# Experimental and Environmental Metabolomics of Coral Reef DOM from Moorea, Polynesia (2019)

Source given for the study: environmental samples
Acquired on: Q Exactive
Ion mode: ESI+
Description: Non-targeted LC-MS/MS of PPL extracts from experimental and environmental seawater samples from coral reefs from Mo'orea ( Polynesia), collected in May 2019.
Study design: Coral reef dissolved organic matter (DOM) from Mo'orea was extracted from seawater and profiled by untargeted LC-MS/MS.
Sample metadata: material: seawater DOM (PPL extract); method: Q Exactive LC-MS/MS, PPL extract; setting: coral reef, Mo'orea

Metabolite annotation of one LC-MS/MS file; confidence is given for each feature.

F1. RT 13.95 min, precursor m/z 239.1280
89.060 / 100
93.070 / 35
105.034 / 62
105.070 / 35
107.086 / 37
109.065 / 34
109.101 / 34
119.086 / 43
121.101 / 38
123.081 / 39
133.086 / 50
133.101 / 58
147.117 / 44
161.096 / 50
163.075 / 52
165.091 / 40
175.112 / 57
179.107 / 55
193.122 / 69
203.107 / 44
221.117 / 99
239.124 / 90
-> No confident match or formula.

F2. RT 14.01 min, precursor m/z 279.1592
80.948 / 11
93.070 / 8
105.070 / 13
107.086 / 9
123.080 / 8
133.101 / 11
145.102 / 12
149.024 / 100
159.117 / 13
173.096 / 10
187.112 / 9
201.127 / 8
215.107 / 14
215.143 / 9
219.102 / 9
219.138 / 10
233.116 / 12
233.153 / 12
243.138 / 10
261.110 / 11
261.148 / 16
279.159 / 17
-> The ion is C16H23O4+.
Fragment ions: 279.159 = C16H23O4+ precursor; 243.138 = C16H19O2+ (loss of 2 H2O); 233.153 = C15H21O2+ (loss of CH2O2); 219.138 = C14H19O2+ (loss of C2H4O2); 219.102 = C13H15O3+ (loss of C3H8O); 215.143 = C15H19O+ (loss of CH2O2 + H2O); 215.107 = C14H15O2+ (loss of C2H8O2); 201.127 = C14H17O+ (loss of C2H6O3); 187.112 = C13H15O+ (loss of C3H8O3); 173.096 = C12H13O+; 159.117 = C12H15+; 149.024 = C8H5O3+; 145.102 = C11H13+; 133.101 = C10H13+; 123.080 = C8H11O+; 107.086 = C8H11+; 105.070 = C8H9+; 93.070 = C7H9+

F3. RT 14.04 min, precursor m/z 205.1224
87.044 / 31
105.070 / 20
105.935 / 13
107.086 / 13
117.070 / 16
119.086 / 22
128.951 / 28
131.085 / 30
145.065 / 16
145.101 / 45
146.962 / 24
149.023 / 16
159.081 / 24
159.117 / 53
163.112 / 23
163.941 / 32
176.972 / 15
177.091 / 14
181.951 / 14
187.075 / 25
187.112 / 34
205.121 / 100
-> The ion is C13H17O2+.
Fragment ions: 205.121 = C13H17O2+ precursor; 187.112 = C13H15O+ (loss of H2O); 177.091 = C11H13O2+ (loss of C2H4); 163.112 = C11H15O+ (loss of C2H2O); 159.117 = C12H15+ (loss of CH2O2); 159.081 = C11H11O+ (loss of C2H6O); 145.101 = C11H13+ (loss of C2H4O2); 145.065 = C10H9O+ (loss of C3H8O); 131.085 = C10H11+ (loss of C3H6O2); 119.086 = C9H11+ (loss of C4H6O2); 117.070 = C9H9+ (loss of C4H8O2); 107.086 = C8H11+ (loss of C5H6O2); 105.070 = C8H9+; 87.044 = C4H7O2+
Candidates for C13H16O2 [M+H]+, with the chance of each: 8a-prop-2-enyl-3,4,7,8-tetrahydro-2H-naphthalene-1,6-dione, C=CCC12CCC(=O)C=C1CCCC2=O, p=29%; 5-acetyl-4a-methyl-3,4,7,8-tetrahydronaphthalen-2-one, CC(=O)C1=CCCC2=CC(=O)CCC21C, p=5%; 4-(3-oxo-1-butynyl)-3,5,5-trimethylcyclohex-2-en-1-one, CC(=O)C#CC1C(C)=CC(=O)CC1(C)C, p=5%; none of these, p=61%

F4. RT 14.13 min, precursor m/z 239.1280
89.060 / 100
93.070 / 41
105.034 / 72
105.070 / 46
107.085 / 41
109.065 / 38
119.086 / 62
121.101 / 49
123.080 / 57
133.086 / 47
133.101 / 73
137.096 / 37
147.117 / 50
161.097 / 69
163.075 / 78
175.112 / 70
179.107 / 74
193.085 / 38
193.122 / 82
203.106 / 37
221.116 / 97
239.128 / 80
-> Ion C13H19O4+, likely [M+H]+ of C13H18O4; structure open.
Fragment ions: 239.128 = C13H19O4+ precursor; 203.106 = C13H15O2+ (loss of 2 H2O); 193.122 = C12H17O2+ (loss of CH2O2); 193.085 = C11H13O3+ (loss of C2H6O); 179.107 = C11H15O2+ (loss of C2H4O2); 175.112 = C12H15O+ (loss of CH2O2 + H2O); 163.075 = C10H11O2+ (loss of C3H8O2); 161.097 = C11H13O+ (loss of C2H6O3); 147.117 = C11H15+ (loss of C2H4O4); 137.096 = C9H13O+; 133.101 = C10H13+; 133.086 = C6H13O3+; 123.080 = C8H11O+; 121.101 = C9H13+; 119.086 = C9H11+; 109.065 = C7H9O+; 107.085 = C8H11+; 105.070 = C8H9+; 105.034 = C7H5O+; 93.070 = C7H9+; 89.060 = C4H9O2+

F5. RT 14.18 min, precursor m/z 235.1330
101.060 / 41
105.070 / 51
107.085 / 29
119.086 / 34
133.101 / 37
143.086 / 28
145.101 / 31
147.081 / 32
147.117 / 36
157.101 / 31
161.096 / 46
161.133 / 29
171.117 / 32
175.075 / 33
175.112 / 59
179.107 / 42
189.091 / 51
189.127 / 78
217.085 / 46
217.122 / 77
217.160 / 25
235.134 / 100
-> The ion is C14H19O3+.
Fragment ions: 235.134 = C14H19O3+ precursor; 217.122 = C14H17O2+ (loss of H2O); 189.127 = C13H17O+ (loss of CH2O2); 189.091 = C12H13O2+ (loss of C2H6O); 179.107 = C11H15O2+ (loss of C3H4O); 175.112 = C12H15O+ (loss of C2H4O2); 175.075 = C11H11O2+ (loss of C3H8O); 171.117 = C13H15+ (loss of CH2O2 + H2O); 161.133 = C12H17+ (loss of C2H2O3); 161.096 = C11H13O+ (loss of C3H6O2); 157.101 = C12H13+ (loss of C2H6O3); 147.117 = C11H15+ (loss of C3H4O3); 147.081 = C10H11O+ (loss of C4H8O2); 145.101 = C11H13+ (loss of C3H6O3); 143.086 = C11H11+ (loss of C3H8O3); 133.101 = C10H13+; 119.086 = C9H11+; 107.085 = C8H11+; 105.070 = C8H9+; 101.060 = C5H9O2+

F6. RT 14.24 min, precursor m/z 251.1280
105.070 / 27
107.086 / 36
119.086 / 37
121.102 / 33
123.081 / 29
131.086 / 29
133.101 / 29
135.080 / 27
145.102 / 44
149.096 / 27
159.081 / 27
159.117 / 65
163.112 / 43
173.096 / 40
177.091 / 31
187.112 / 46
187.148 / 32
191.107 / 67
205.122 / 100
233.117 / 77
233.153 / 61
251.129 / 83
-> Ion C14H19O4+, likely [M+H]+ of C14H18O4; structure open.
Fragment ions: 251.129 = C14H19O4+ precursor; 233.117 = C14H17O3+ (loss of H2O); 205.122 = C13H17O2+ (loss of CH2O2); 191.107 = C12H15O2+ (loss of C2H4O2); 187.112 = C13H15O+ (loss of CH2O2 + H2O); 177.091 = C11H13O2+ (loss of C3H6O2); 173.096 = C12H13O+ (loss of C2H6O3); 163.112 = C11H15O+ (loss of C3H4O3); 159.117 = C12H15+ (loss of C2H4O4); 159.081 = C11H11O+ (loss of C3H8O3); 149.096 = C10H13O+; 145.102 = C11H13+; 135.080 = C9H11O+; 133.101 = C10H13+; 131.086 = C10H11+; 123.081 = C8H11O+; 121.102 = C9H13+; 119.086 = C9H11+; 107.086 = C8H11+; 105.070 = C8H9+

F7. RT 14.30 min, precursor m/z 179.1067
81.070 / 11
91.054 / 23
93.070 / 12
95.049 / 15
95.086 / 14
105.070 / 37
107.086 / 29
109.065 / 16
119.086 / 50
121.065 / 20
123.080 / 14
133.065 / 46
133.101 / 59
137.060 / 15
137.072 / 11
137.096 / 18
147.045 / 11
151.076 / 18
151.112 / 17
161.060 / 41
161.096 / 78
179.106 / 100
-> The ion is C11H15O2+.
Fragment ions: 179.106 = C11H15O2+ precursor; 161.096 = C11H13O+ (loss of H2O); 151.112 = C10H15O+ (loss of CO); 151.076 = C9H11O2+ (loss of C2H4); 137.096 = C9H13O+ (loss of C2H2O); 137.060 = C8H9O2+ (loss of C3H6); 133.101 = C10H13+ (loss of CH2O2); 133.065 = C9H9O+ (loss of C2H6O); 123.080 = C8H11O+ (loss of C3H4O); 121.065 = C8H9O+ (loss of C3H6O); 119.086 = C9H11+ (loss of C2H4O2); 109.065 = C7H9O+ (loss of C4H6O); 107.086 = C8H11+ (loss of C3H4O2); 105.070 = C8H9+ (loss of C3H6O2); 95.086 = C7H11+ (loss of C4H4O2); 95.049 = C6H7O+ (loss of C5H8O); 93.070 = C7H9+ (loss of C4H6O2); 91.054 = C7H7+ (loss of C4H8O2); 81.070 = C6H9+ (loss of C5H6O2)

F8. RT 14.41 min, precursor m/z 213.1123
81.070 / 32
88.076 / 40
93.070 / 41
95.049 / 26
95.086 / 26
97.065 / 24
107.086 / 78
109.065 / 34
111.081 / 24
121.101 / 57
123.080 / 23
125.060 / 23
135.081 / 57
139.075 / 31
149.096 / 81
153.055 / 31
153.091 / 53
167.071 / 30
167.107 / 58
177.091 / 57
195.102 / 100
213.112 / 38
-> The ion is C11H17O4+.
Fragment ions: 213.112 = C11H17O4+ precursor; 195.102 = C11H15O3+ (loss of H2O); 177.091 = C11H13O2+ (loss of 2 H2O); 167.107 = C10H15O2+ (loss of CH2O2); 167.071 = C9H11O3+ (loss of C2H6O); 153.091 = C9H13O2+ (loss of C2H4O2); 153.055 = C8H9O3+ (loss of C3H8O); 149.096 = C10H13O+ (loss of CH2O2 + H2O); 139.075 = C8H11O2+ (loss of C3H6O2); 135.081 = C9H11O+ (loss of C2H6O3); 125.060 = C7H9O2+ (loss of C4H8O2); 123.080 = C8H11O+ (loss of C3H6O3); 121.101 = C9H13+ (loss of C2H4O4); 111.081 = C7H11O+; 109.065 = C7H9O+; 107.086 = C8H11+; 97.065 = C6H9O+; 95.086 = C7H11+; 95.049 = C6H7O+; 93.070 = C7H9+; 81.070 = C6H9+

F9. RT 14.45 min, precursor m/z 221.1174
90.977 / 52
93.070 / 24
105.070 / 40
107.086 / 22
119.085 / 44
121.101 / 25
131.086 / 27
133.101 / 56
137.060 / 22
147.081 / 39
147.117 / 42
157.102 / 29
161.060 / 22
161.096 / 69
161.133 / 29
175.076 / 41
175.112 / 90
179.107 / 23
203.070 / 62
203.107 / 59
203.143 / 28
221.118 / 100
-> The ion is C13H17O3+.
Fragment ions: 221.118 = C13H17O3+ precursor; 203.107 = C13H15O2+ (loss of H2O); 179.107 = C11H15O2+ (loss of C2H2O); 175.112 = C12H15O+ (loss of CH2O2); 175.076 = C11H11O2+ (loss of C2H6O); 161.096 = C11H13O+ (loss of C2H4O2); 161.060 = C10H9O2+ (loss of C3H8O); 157.102 = C12H13+ (loss of CH2O2 + H2O); 147.117 = C11H15+ (loss of C2H2O3); 147.081 = C10H11O+ (loss of C3H6O2); 137.060 = C8H9O2+ (loss of C5H8O); 133.101 = C10H13+ (loss of C3H4O3); 131.086 = C10H11+ (loss of C3H6O3); 121.101 = C9H13+; 119.085 = C9H11+; 107.086 = C8H11+; 105.070 = C8H9+; 93.070 = C7H9+

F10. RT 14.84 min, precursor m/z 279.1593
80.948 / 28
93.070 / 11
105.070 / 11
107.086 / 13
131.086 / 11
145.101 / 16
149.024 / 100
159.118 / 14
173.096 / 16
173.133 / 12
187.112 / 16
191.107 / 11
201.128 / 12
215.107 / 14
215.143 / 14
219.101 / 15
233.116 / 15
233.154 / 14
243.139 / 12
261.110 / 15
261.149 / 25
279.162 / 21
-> The ion is C16H23O4+.
Fragment ions: 279.162 = C16H23O4+ precursor; 261.149 = C16H21O3+ (loss of H2O); 243.139 = C16H19O2+ (loss of 2 H2O); 233.154 = C15H21O2+ (loss of CH2O2); 219.101 = C13H15O3+ (loss of C3H8O); 215.143 = C15H19O+ (loss of CH2O2 + H2O); 215.107 = C14H15O2+ (loss of C2H8O2); 201.128 = C14H17O+ (loss of C2H6O3); 191.107 = C12H15O2+ (loss of C4H8O2); 187.112 = C13H15O+ (loss of C3H8O3); 173.133 = C13H17+; 173.096 = C12H13O+; 159.118 = C12H15+; 149.024 = C8H5O3+; 145.101 = C11H13+; 131.086 = C10H11+; 107.086 = C8H11+; 105.070 = C8H9+; 93.070 = C7H9+

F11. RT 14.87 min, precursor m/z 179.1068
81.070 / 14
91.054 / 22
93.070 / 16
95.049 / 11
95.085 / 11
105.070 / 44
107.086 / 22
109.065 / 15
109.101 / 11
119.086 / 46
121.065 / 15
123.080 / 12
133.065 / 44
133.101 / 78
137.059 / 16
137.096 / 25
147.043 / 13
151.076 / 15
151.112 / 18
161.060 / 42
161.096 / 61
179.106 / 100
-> The ion is C11H15O2+.
Fragment ions: 179.106 = C11H15O2+ precursor; 161.096 = C11H13O+ (loss of H2O); 151.112 = C10H15O+ (loss of CO); 151.076 = C9H11O2+ (loss of C2H4); 137.096 = C9H13O+ (loss of C2H2O); 137.059 = C8H9O2+ (loss of C3H6); 133.101 = C10H13+ (loss of CH2O2); 133.065 = C9H9O+ (loss of C2H6O); 123.080 = C8H11O+ (loss of C3H4O); 121.065 = C8H9O+ (loss of C3H6O); 119.086 = C9H11+ (loss of C2H4O2); 109.101 = C8H13+ (loss of C3H2O2); 109.065 = C7H9O+ (loss of C4H6O); 107.086 = C8H11+ (loss of C3H4O2); 105.070 = C8H9+ (loss of C3H6O2); 95.085 = C7H11+ (loss of C4H4O2); 95.049 = C6H7O+ (loss of C5H8O); 93.070 = C7H9+ (loss of C4H6O2); 91.054 = C7H7+ (loss of C4H8O2); 81.070 = C6H9+ (loss of C5H6O2)
